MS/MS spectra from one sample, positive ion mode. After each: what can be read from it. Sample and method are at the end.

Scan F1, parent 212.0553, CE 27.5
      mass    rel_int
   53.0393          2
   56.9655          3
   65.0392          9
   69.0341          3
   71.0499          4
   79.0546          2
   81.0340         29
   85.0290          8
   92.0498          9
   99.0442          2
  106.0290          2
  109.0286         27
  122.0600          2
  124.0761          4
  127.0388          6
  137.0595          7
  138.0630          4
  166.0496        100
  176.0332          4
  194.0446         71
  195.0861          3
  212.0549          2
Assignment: C9H10NO5+; most likely C9H9NO5 as [M+H]+. No structure assigned.
Peaks: 65.0392 C5H5+; 81.0340 C5H5O+; 85.0290 C4H5O2+; 92.0498 C6H6N+; 109.0286 C6H5O2+; 127.0388 C6H7O3+ (loss of C3H3NO2); 137.0595 C8H9O2+ (loss of CHNO3); 166.0496 C8H8NO3+ (loss of CH2O2); 194.0446 C9H8NO4+ (loss of H2O); 212.0549 C9H10NO5+ (precursor)
Ranked candidates for C9H9NO5 [M+H]+: DIMBOA, COc1ccc2c(c1)OC(O)C(=O)N2O (0.21); Betalamic acid, O=CC=C1C=C(C(=O)O)NC(C(=O)O)C1 (0.03); something else (0.76)

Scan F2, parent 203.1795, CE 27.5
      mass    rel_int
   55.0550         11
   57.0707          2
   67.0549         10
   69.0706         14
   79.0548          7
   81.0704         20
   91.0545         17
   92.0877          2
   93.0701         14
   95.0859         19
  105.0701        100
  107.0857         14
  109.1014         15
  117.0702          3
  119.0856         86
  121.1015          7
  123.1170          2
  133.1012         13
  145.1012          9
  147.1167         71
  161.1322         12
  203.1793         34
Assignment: Composition C15H23+; not identified further.
Peaks: 55.0550 C4H7+; 67.0549 C5H7+; 69.0706 C5H9+; 79.0548 C6H7+; 81.0704 C6H9+; 91.0545 C7H7+; 93.0701 C7H9+; 95.0859 C7H11+; 105.0701 C8H9+ (loss of C7H14); 107.0857 C8H11+ (loss of C7H12); 109.1014 C8H13+ (loss of C7H10); 119.0856 C9H11+ (loss of C6H12); 121.1015 C9H13+ (loss of C6H10); 133.1012 C10H13+ (loss of C5H10); 145.1012 C11H13+ (loss of C4H10); 147.1167 C11H15+ (loss of C4H8); 161.1322 C12H17+ (loss of C3H6); 203.1793 C15H23+ (precursor)

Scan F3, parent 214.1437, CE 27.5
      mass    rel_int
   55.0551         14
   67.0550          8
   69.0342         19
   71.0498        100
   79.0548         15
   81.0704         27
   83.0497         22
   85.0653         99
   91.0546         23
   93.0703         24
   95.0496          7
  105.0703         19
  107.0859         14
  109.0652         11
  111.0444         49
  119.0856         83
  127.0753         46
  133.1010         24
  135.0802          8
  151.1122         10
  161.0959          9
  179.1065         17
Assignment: C11H20NO3+; most likely C11H16O3 as [M+NH4]+. No structure assigned.
Peaks: 55.0551 C4H7+; 67.0550 C5H7+; 69.0342 C4H5O+; 71.0498 C4H7O+; 79.0548 C6H7+; 81.0704 C6H9+; 83.0497 C5H7O+; 85.0653 C5H9O+; 91.0546 C7H7+; 93.0703 C7H9+; 95.0496 C6H7O+; 105.0703 C8H9+; 107.0859 C8H11+; 109.0652 C7H9O+; 111.0444 C6H7O2+; 119.0856 C9H11+ (loss of C2H9NO3); 127.0753 C7H11O2+ (loss of C4H9NO); 133.1010 C10H13+ (loss of CH7NO3); 135.0802 C9H11O+ (loss of C2H9NO2); 151.1122 C10H15O+ (loss of CH5NO2); 161.0959 C11H13O+ (loss of 2 H2O + NH3); 179.1065 C11H15O2+ (loss of H2O + NH3)

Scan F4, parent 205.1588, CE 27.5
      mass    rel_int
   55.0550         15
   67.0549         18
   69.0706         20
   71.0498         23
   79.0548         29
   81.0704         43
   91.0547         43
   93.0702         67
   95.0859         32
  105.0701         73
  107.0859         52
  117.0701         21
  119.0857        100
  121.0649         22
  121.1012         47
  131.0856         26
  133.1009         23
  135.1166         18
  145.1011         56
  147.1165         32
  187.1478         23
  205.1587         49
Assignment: Composition C14H21O+; not identified further.
Peaks: 55.0550 C4H7+; 67.0549 C5H7+; 69.0706 C5H9+; 71.0498 C4H7O+; 79.0548 C6H7+; 81.0704 C6H9+; 91.0547 C7H7+; 93.0702 C7H9+; 95.0859 C7H11+; 105.0701 C8H9+; 107.0859 C8H11+ (loss of C6H10O); 117.0701 C9H9+ (loss of C5H12O); 119.0857 C9H11+ (loss of C5H10O); 121.0649 C8H9O+ (loss of C6H12); 121.1012 C9H13+ (loss of C5H8O); 131.0856 C10H11+ (loss of C4H10O); 133.1009 C10H13+ (loss of C4H8O); 135.1166 C10H15+ (loss of C4H6O); 145.1011 C11H13+ (loss of C3H8O); 147.1165 C11H15+ (loss of C3H6O); 187.1478 C14H19+ (loss of H2O); 205.1587 C14H21O+ (precursor)

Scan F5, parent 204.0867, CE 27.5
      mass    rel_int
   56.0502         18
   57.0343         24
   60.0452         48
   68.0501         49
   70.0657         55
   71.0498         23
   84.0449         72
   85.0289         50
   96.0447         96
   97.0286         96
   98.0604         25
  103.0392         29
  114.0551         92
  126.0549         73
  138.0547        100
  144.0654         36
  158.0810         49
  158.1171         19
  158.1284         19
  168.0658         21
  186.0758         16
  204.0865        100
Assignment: Composition C8H14NO5+; not identified further. Class: Organooxygen compounds.
Peaks: 56.0502 C3H6N+; 57.0343 C3H5O+; 60.0452 C2H6NO+; 68.0501 C4H6N+; 70.0657 C4H8N+; 71.0498 C4H7O+; 84.0449 C4H6NO+; 85.0289 C4H5O2+; 96.0447 C5H6NO+; 97.0286 C5H5O2+; 98.0604 C5H8NO+; 103.0392 C4H7O3+; 114.0551 C5H8NO2+ (loss of C3H6O3); 126.0549 C6H8NO2+ (loss of C2H6O3); 138.0547 C7H8NO2+ (loss of CH6O3); 144.0654 C6H10NO3+ (loss of C2H4O2); 158.0810 C7H12NO3+ (loss of CH2O2); 168.0658 C8H10NO3+ (loss of 2 H2O); 186.0758 C8H12NO4+ (loss of H2O); 204.0865 C8H14NO5+ (precursor)

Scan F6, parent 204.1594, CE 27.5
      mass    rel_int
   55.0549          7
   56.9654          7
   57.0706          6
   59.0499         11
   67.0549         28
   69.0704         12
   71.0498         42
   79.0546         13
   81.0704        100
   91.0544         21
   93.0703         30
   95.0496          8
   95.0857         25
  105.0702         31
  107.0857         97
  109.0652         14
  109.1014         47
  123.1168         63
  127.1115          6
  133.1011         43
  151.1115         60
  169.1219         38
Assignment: C10H22NO3+; most likely C10H18O3 as [M+NH4]+. No structure assigned. Class: Prenol lipids.
Peaks: 55.0549 C4H7+; 57.0706 C4H9+; 59.0499 C3H7O+; 67.0549 C5H7+; 69.0704 C5H9+; 71.0498 C4H7O+; 79.0546 C6H7+; 81.0704 C6H9+; 91.0544 C7H7+; 93.0703 C7H9+; 95.0496 C6H7O+; 95.0857 C7H11+; 105.0702 C8H9+ (loss of C2H13NO3); 107.0857 C8H11+ (loss of C2H11NO3); 109.0652 C7H9O+ (loss of C3H13NO2); 109.1014 C8H13+ (loss of C2H9NO3); 123.1168 C9H15+ (loss of CH7NO3); 127.1115 C8H15O+ (loss of C2H7NO2); 133.1011 C10H13+ (loss of H9NO3); 151.1115 C10H15O+ (loss of 2 H2O + NH3); 169.1219 C10H17O2+ (loss of H2O + NH3)

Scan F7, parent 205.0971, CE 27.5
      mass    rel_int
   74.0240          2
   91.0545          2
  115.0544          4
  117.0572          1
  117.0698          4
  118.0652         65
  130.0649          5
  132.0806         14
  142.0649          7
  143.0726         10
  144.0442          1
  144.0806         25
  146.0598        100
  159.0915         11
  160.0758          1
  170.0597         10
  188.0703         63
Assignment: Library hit: Tryptophan; C11H12N2O2; [M+H]+; NC(Cc1c[nH]c2ccccc12)C(=O)O. Belongs to Organoheterocyclic compounds / Indoles and derivatives. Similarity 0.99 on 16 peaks.
Peaks: 74.0240 C2H4NO2+; 91.0545 C7H7+; 115.0544 C9H7+ (loss of C2H6N2O2); 117.0698 C9H9+ (loss of C2H4N2O2); 118.0652 C8H8N+ (*c1c[nH]c2ccccc12); 130.0649 C9H8N+ indolylmethyl (quinolinium); 132.0806 C9H10N+ (*Cc1c[nH]c2ccccc12); 142.0649 C10H8N+ (loss of CH5NO2); 144.0806 C10H10N+ (loss of CH3NO2); 146.0598 C9H8NO+ (loss of C2H5NO); 159.0915 C10H11N2+ tryptophan immonium; 160.0758 C10H10NO+ (loss of CH3NO); 170.0597 C11H8NO+ (loss of H2O + NH3); 188.0703 C11H10NO2+ (loss of NH3)

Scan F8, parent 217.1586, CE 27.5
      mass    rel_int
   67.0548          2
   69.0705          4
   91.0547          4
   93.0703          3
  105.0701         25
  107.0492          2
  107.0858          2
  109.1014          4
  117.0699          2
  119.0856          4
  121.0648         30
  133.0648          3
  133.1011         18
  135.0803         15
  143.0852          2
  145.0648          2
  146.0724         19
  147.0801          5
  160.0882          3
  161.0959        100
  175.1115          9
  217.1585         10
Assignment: Composition C15H21O+; not identified further.
Peaks: 69.0705 C5H9+; 91.0547 C7H7+; 105.0701 C8H9+; 121.0648 C8H9O+ (loss of C7H12); 133.1011 C10H13+ (loss of C5H8O); 135.0803 C9H11O+ (loss of C6H10); 146.0724 C10H10O+•; 147.0801 C10H11O+ (loss of C5H10); 161.0959 C11H13O+ (loss of C4H8); 175.1115 C12H15O+ (loss of C3H6); 217.1585 C15H21O+ (precursor)

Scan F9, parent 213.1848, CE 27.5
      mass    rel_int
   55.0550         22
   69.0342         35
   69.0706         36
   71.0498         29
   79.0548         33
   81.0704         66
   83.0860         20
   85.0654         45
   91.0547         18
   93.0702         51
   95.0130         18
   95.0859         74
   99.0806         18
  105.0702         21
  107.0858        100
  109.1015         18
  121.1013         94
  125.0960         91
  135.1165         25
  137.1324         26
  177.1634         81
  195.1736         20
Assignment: Composition C13H25O2+; not identified further.
Peaks: 55.0550 C4H7+; 69.0342 C4H5O+; 69.0706 C5H9+; 71.0498 C4H7O+; 79.0548 C6H7+; 81.0704 C6H9+; 83.0860 C6H11+; 85.0654 C5H9O+; 91.0547 C7H7+; 93.0702 C7H9+; 95.0859 C7H11+; 99.0806 C6H11O+; 105.0702 C8H9+; 107.0858 C8H11+; 109.1015 C8H13+; 125.0960 C8H13O+ (loss of C5H12O); 135.1165 C10H15+ (loss of C3H10O2); 137.1324 C10H17+ (loss of C3H8O2); 177.1634 C13H21+ (loss of 2 H2O)

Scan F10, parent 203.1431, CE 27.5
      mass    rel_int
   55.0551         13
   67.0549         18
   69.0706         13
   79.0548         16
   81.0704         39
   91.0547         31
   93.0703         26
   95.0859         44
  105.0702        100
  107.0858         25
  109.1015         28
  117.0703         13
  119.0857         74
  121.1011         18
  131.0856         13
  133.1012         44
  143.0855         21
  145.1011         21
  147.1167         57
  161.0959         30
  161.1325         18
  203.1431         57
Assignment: Composition C14H19O+; not identified further.
Peaks: 55.0551 C4H7+; 67.0549 C5H7+; 69.0706 C5H9+; 79.0548 C6H7+; 81.0704 C6H9+; 91.0547 C7H7+; 93.0703 C7H9+; 95.0859 C7H11+; 105.0702 C8H9+ (loss of C6H10O); 107.0858 C8H11+ (loss of C6H8O); 109.1015 C8H13+ (loss of C6H6O); 117.0703 C9H9+ (loss of C5H10O); 119.0857 C9H11+ (loss of C5H8O); 121.1011 C9H13+ (loss of C5H6O); 131.0856 C10H11+ (loss of C4H8O); 133.1012 C10H13+ (loss of C4H6O); 143.0855 C11H11+ (loss of C3H8O); 145.1011 C11H13+ (loss of C3H6O); 147.1167 C11H15+ (loss of C3H4O); 161.0959 C11H13O+ (loss of C3H6); 161.1325 C12H17+ (loss of C2H2O); 203.1431 C14H19O+ (precursor)

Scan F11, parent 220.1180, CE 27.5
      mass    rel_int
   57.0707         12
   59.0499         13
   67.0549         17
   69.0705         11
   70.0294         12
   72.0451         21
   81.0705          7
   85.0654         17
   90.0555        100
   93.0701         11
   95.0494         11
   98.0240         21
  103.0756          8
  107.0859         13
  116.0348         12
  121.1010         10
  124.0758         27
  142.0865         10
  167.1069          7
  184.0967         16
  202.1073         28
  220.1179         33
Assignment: [M+H]+, C9H17NO5, CC(C)(CO)C(O)C(=O)NCCC(=O)O, pantothenic acid [level 2]. Compound class: Organic oxygen compounds / Organooxygen compounds.
Peaks: 57.0707 C4H9+; 59.0499 C3H7O+; 67.0549 C5H7+; 69.0705 C5H9+; 70.0294 C3H4NO+; 72.0451 C3H6NO+; 85.0654 C5H9O+; 90.0555 C3H8NO2+; 95.0494 C6H7O+; 98.0240 C4H4NO2+; 103.0756 C5H11O2+ (*C(O)C(C)(C)CO); 116.0348 C4H6NO3+ (*C(=O)NCCC(=O)O); 124.0758 C7H10NO+ (loss of C2H8O4); 142.0865 C7H12NO2+ (loss of C2H6O3); 184.0967 C9H14NO3+ (loss of 2 H2O); 202.1073 C9H16NO4+ (loss of H2O); 220.1179 C9H18NO5+ (precursor)

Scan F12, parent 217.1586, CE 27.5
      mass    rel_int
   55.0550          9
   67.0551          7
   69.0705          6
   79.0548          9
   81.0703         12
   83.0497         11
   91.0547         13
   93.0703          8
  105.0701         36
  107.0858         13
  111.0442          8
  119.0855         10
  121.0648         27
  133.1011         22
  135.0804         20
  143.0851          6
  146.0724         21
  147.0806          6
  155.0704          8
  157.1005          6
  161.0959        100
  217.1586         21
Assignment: Composition C15H21O+; not identified further.
Peaks: 55.0550 C4H7+; 67.0551 C5H7+; 69.0705 C5H9+; 79.0548 C6H7+; 81.0703 C6H9+; 83.0497 C5H7O+; 91.0547 C7H7+; 93.0703 C7H9+; 105.0701 C8H9+; 107.0858 C8H11+; 119.0855 C9H11+ (loss of C6H10O); 121.0648 C8H9O+ (loss of C7H12); 133.1011 C10H13+ (loss of C5H8O); 135.0804 C9H11O+ (loss of C6H10); 143.0851 C11H11+ (loss of C4H10O); 146.0724 C10H10O+•; 147.0806 C10H11O+ (loss of C5H10); 157.1005 C12H13+ (loss of C3H8O); 161.0959 C11H13O+ (loss of C4H8); 217.1586 C15H21O+ (precursor)

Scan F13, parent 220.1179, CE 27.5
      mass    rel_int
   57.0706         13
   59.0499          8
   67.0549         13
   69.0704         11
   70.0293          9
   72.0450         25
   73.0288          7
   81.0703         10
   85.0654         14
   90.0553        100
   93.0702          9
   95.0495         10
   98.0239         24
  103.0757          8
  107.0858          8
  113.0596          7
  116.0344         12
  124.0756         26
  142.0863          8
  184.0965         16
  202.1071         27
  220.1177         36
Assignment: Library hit: pantothenic acid; C9H17NO5; [M+H]+; CC(C)(CO)C(O)C(=O)NCCC(=O)O. Belongs to Organic oxygen compounds / Organooxygen compounds.
Peaks: 57.0706 C4H9+; 59.0499 C3H7O+; 67.0549 C5H7+; 69.0704 C5H9+; 70.0293 C3H4NO+; 72.0450 C3H6NO+; 73.0288 C3H5O2+; 85.0654 C5H9O+; 90.0553 C3H8NO2+; 95.0495 C6H7O+; 98.0239 C4H4NO2+; 103.0757 C5H11O2+ (*C(O)C(C)(C)CO); 113.0596 C6H9O2+; 116.0344 C4H6NO3+ (*C(=O)NCCC(=O)O); 124.0756 C7H10NO+ (loss of C2H8O4); 142.0863 C7H12NO2+ (loss of C2H6O3); 184.0965 C9H14NO3+ (loss of 2 H2O); 202.1071 C9H16NO4+ (loss of H2O); 220.1177 C9H18NO5+ (precursor)

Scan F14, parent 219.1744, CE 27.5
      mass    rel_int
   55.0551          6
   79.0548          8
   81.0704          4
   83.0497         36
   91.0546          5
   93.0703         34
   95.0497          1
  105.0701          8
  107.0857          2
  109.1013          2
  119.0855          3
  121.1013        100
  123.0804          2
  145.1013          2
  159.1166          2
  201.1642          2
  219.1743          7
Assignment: Composition C15H23O+; not identified further. Class: Prenol lipids.
Peaks: 55.0551 C4H7+; 79.0548 C6H7+; 83.0497 C5H7O+; 91.0546 C7H7+; 93.0703 C7H9+; 105.0701 C8H9+; 121.1013 C9H13+ (loss of C6H10O); 219.1743 C15H23O+ (precursor)

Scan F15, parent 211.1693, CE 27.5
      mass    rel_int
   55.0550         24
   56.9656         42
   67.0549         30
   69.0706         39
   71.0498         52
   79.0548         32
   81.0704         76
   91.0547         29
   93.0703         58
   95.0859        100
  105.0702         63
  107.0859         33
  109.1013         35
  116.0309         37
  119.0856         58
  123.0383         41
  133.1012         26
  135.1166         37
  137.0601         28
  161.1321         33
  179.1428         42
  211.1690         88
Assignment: C13H23O2+; most likely C13H22O2 as [M+H]+. No structure assigned.
Peaks: 55.0550 C4H7+; 67.0549 C5H7+; 69.0706 C5H9+; 71.0498 C4H7O+; 79.0548 C6H7+; 81.0704 C6H9+; 91.0547 C7H7+; 93.0703 C7H9+; 95.0859 C7H11+; 105.0702 C8H9+; 107.0859 C8H11+; 109.1013 C8H13+; 133.1012 C10H13+ (loss of C3H10O2); 135.1166 C10H15+ (loss of C3H8O2); 161.1321 C12H17+ (loss of CH6O2); 179.1428 C12H19O+ (loss of CH4O); 211.1690 C13H23O2+ (precursor)

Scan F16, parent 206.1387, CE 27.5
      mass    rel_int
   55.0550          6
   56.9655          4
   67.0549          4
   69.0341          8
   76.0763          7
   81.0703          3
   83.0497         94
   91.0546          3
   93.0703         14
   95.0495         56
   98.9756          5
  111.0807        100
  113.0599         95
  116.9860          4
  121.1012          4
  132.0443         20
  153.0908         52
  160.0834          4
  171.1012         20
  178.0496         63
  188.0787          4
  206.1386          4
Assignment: Composition C9H20NO4+; not identified further.
Peaks: 55.0550 C4H7+; 69.0341 C4H5O+; 83.0497 C5H7O+; 93.0703 C7H9+; 95.0495 C6H7O+; 111.0807 C7H11O+ (loss of C2H9NO3); 113.0599 C6H9O2+ (loss of C3H11NO2); 153.0908 C9H13O2+ (loss of 2 H2O + NH3); 171.1012 C9H15O3+ (loss of H2O + NH3); 206.1386 C9H20NO4+ (precursor)

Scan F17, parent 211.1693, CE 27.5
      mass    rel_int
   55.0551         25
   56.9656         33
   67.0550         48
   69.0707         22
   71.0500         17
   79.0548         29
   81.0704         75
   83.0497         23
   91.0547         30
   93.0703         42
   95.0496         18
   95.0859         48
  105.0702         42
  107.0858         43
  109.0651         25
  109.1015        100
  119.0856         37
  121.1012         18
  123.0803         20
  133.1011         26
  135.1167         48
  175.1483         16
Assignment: Composition C13H23O2+; not identified further.
Peaks: 55.0551 C4H7+; 67.0550 C5H7+; 69.0707 C5H9+; 71.0500 C4H7O+; 79.0548 C6H7+; 81.0704 C6H9+; 83.0497 C5H7O+; 91.0547 C7H7+; 93.0703 C7H9+; 95.0496 C6H7O+; 95.0859 C7H11+; 105.0702 C8H9+; 107.0858 C8H11+; 109.0651 C7H9O+; 109.1015 C8H13+; 121.1012 C9H13+ (loss of C4H10O2); 123.0803 C8H11O+ (loss of C5H12O); 133.1011 C10H13+ (loss of C3H10O2); 135.1167 C10H15+ (loss of C3H8O2); 175.1483 C13H19+ (loss of 2 H2O)

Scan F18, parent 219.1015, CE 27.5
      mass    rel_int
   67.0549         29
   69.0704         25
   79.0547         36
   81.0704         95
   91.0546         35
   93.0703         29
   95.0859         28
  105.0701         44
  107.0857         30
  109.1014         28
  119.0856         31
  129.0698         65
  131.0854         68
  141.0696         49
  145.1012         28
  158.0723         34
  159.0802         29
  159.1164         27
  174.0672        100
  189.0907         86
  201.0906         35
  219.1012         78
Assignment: Composition C13H15O3+; not identified further.
Peaks: 67.0549 C5H7+; 69.0704 C5H9+; 79.0547 C6H7+; 81.0704 C6H9+; 91.0546 C7H7+; 93.0703 C7H9+; 95.0859 C7H11+; 105.0701 C8H9+; 107.0857 C8H11+; 119.0856 C9H11+; 129.0698 C10H9+ (loss of C3H6O3); 131.0854 C10H11+ (loss of C3H4O3); 141.0696 C11H9+ (loss of C2H6O3); 145.1012 C11H13+ (loss of C2H2O3); 158.0723 C11H10O+•; 159.0802 C11H11O+ (loss of C2H4O2); 174.0672 C11H10O2+•; 189.0907 C12H13O2+ (loss of CH2O); 201.0906 C13H13O2+ (loss of H2O); 219.1012 C13H15O3+ (precursor)

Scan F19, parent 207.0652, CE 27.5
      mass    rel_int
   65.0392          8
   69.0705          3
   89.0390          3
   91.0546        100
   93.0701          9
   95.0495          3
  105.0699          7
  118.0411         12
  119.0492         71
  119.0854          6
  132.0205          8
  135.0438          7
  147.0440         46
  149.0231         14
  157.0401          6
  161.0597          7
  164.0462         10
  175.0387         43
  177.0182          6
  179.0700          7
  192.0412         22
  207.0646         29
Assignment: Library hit: Sinapic acid; C11H12O5; [M+H-H2O]+; COc1cc(C=CC(=O)O)cc(OC)c1O. Compound class: Phenylpropanoids and polyketides > Cinnamic acids and derivatives. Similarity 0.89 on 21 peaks.
Peaks: 65.0392 C5H5+; 89.0390 C7H5+; 91.0546 C7H7+ benzyl/tropylium; 118.0411 C8H6O+•; 119.0492 C8H7O+ (loss of C3H4O3); 135.0438 C8H7O2+ (loss of C3H4O2); 147.0440 C9H7O2+ coumaroyl acylium; 149.0231 C8H5O3+ (loss of C3H6O); 164.0462 C9H8O3+•; 175.0387 C10H7O3+ (loss of CH4O); 177.0182 C9H5O4+ (loss of C2H6); 179.0700 C10H11O3+ (loss of CO); 192.0412 C10H8O4+•; 207.0646 C11H11O4+ (precursor)

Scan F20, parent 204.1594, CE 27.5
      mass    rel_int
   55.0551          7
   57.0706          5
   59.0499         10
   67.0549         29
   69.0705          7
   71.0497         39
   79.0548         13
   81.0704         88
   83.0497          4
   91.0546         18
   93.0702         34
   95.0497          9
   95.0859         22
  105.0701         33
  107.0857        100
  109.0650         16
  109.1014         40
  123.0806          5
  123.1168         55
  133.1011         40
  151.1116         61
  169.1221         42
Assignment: C10H22NO3+; most likely C10H18O3 as [M+NH4]+. No structure assigned. Class: Prenol lipids.
Peaks: 55.0551 C4H7+; 57.0706 C4H9+; 59.0499 C3H7O+; 67.0549 C5H7+; 69.0705 C5H9+; 71.0497 C4H7O+; 79.0548 C6H7+; 81.0704 C6H9+; 91.0546 C7H7+; 93.0702 C7H9+; 95.0497 C6H7O+; 95.0859 C7H11+; 105.0701 C8H9+ (loss of C2H13NO3); 107.0857 C8H11+ (loss of C2H11NO3); 109.0650 C7H9O+ (loss of C3H13NO2); 109.1014 C8H13+ (loss of C2H9NO3); 123.0806 C8H11O+ (loss of C2H11NO2); 123.1168 C9H15+ (loss of CH7NO3); 133.1011 C10H13+ (loss of H9NO3); 151.1116 C10H15O+ (loss of 2 H2O + NH3); 169.1221 C10H17O2+ (loss of H2O + NH3)

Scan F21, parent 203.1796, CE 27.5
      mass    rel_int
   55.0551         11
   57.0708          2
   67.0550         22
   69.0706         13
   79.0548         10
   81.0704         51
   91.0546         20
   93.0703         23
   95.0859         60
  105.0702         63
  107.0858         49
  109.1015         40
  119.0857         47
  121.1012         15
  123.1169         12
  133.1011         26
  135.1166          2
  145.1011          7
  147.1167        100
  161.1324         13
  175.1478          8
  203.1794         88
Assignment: Composition C15H23+; not identified further.
Peaks: 55.0551 C4H7+; 67.0550 C5H7+; 69.0706 C5H9+; 79.0548 C6H7+; 81.0704 C6H9+; 91.0546 C7H7+; 93.0703 C7H9+; 95.0859 C7H11+; 105.0702 C8H9+ (loss of C7H14); 107.0858 C8H11+ (loss of C7H12); 109.1015 C8H13+ (loss of C7H10); 119.0857 C9H11+ (loss of C6H12); 121.1012 C9H13+ (loss of C6H10); 123.1169 C9H15+ (loss of C6H8); 133.1011 C10H13+ (loss of C5H10); 145.1011 C11H13+ (loss of C4H10); 147.1167 C11H15+ (loss of C4H8); 161.1324 C12H17+ (loss of C3H6); 175.1478 C13H19+ (loss of C2H4); 203.1794 C15H23+ (precursor)

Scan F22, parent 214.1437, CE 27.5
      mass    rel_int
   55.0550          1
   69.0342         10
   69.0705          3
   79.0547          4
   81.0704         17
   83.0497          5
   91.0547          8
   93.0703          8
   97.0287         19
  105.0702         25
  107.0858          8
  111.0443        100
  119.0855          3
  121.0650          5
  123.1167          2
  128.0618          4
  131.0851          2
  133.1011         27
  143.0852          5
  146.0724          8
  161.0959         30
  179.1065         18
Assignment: C11H20NO3+; most likely C11H16O3 as [M+NH4]+. No structure assigned.
Peaks: 69.0342 C4H5O+; 79.0547 C6H7+; 81.0704 C6H9+; 83.0497 C5H7O+; 91.0547 C7H7+; 93.0703 C7H9+; 97.0287 C5H5O2+; 105.0702 C8H9+; 107.0858 C8H11+; 111.0443 C6H7O2+; 121.0650 C8H9O+ (loss of C3H11NO2); 133.1011 C10H13+ (loss of CH7NO3); 143.0852 C11H11+ (loss of H9NO3); 161.0959 C11H13O+ (loss of 2 H2O + NH3); 179.1065 C11H15O2+ (loss of H2O + NH3)
Ranked candidates for C11H16O3 [M+NH4]+: C=CC(C)(O)CCC1OC(=O)C=C1C (0.06); 5-[(3R)-3-hydroxy-4-methylpent-4-enyl]-5-methylfuran-2-one, C=C(C)C(O)CCC1(C)C=CC(=O)O1 (0.05); something else (0.89)

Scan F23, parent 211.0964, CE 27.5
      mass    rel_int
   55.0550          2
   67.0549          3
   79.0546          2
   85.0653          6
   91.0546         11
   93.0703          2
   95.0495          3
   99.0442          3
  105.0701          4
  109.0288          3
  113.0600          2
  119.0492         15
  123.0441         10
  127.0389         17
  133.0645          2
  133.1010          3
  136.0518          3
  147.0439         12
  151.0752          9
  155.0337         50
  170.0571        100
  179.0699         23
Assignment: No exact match. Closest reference: 4-Allyl-2,6-dimethoxyphenol, C=CCc1cc(OC)c(O)c(OC)c1 ([M+H]+ 195.1016), shifted by +15.9949 (+O). Ion C11H15O4+, neutral C11H14O4. Likely change: an extra oxygen (hydroxylated or oxidized form). The scaffold is a hypothesis. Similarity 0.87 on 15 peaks.
Peaks: 79.0546 C6H7+; 91.0546 C7H7+; 95.0495 C6H7O+; 105.0701 C8H9+; 109.0288 C6H5O2+; 119.0492 C8H7O+ (loss of C3H8O3); 123.0441 C7H7O2+ (loss of C4H8O2); 127.0389 C6H7O3+ (loss of C5H8O); 133.0645 C9H9O+ (loss of C2H6O3); 147.0439 C9H7O2+ (loss of C2H8O2); 151.0752 C9H11O2+ (loss of C2H4O2); 155.0337 C7H7O4+ (loss of C4H8); 170.0571 C8H10O4+•; 179.0699 C10H11O3+ (loss of CH4O)

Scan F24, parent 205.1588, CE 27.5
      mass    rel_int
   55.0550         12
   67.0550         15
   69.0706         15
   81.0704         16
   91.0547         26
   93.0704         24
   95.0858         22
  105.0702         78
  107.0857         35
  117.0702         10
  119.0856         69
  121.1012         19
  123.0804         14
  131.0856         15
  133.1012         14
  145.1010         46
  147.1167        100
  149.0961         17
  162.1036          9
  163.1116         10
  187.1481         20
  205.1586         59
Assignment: Composition C14H21O+; not identified further.
Peaks: 55.0550 C4H7+; 67.0550 C5H7+; 69.0706 C5H9+; 81.0704 C6H9+; 91.0547 C7H7+; 93.0704 C7H9+; 95.0858 C7H11+; 105.0702 C8H9+; 107.0857 C8H11+ (loss of C6H10O); 117.0702 C9H9+ (loss of C5H12O); 119.0856 C9H11+ (loss of C5H10O); 121.1012 C9H13+ (loss of C5H8O); 123.0804 C8H11O+ (loss of C6H10); 131.0856 C10H11+ (loss of C4H10O); 133.1012 C10H13+ (loss of C4H8O); 145.1010 C11H13+ (loss of C3H8O); 147.1167 C11H15+ (loss of C3H6O); 149.0961 C10H13O+ (loss of C4H8); 163.1116 C11H15O+ (loss of C3H6); 187.1481 C14H19+ (loss of H2O); 205.1586 C14H21O+ (precursor)

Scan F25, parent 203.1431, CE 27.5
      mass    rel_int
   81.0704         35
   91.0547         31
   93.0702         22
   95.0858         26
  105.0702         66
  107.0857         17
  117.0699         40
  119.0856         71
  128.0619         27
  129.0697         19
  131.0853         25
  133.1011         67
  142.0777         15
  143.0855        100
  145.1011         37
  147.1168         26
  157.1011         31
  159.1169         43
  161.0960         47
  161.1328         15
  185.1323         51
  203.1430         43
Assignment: Composition C14H19O+; not identified further.
Peaks: 81.0704 C6H9+; 91.0547 C7H7+; 93.0702 C7H9+; 95.0858 C7H11+; 105.0702 C8H9+ (loss of C6H10O); 107.0857 C8H11+ (loss of C6H8O); 117.0699 C9H9+ (loss of C5H10O); 119.0856 C9H11+ (loss of C5H8O); 128.0619 C10H8+•; 129.0697 C10H9+ (loss of C4H10O); 131.0853 C10H11+ (loss of C4H8O); 133.1011 C10H13+ (loss of C4H6O); 142.0777 C11H10+•; 143.0855 C11H11+ (loss of C3H8O); 145.1011 C11H13+ (loss of C3H6O); 147.1168 C11H15+ (loss of C3H4O); 157.1011 C12H13+ (loss of C2H6O); 159.1169 C12H15+ (loss of C2H4O); 161.0960 C11H13O+ (loss of C3H6); 161.1328 C12H17+ (loss of C2H2O); 185.1323 C14H17+ (loss of H2O); 203.1430 C14H19O+ (precursor)

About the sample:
Species named by the depositors: Illicium henryi
MS platform: Q Exactive
Study: Reference metabolome of Illicium henryi, several tissues, redundant spectra removed
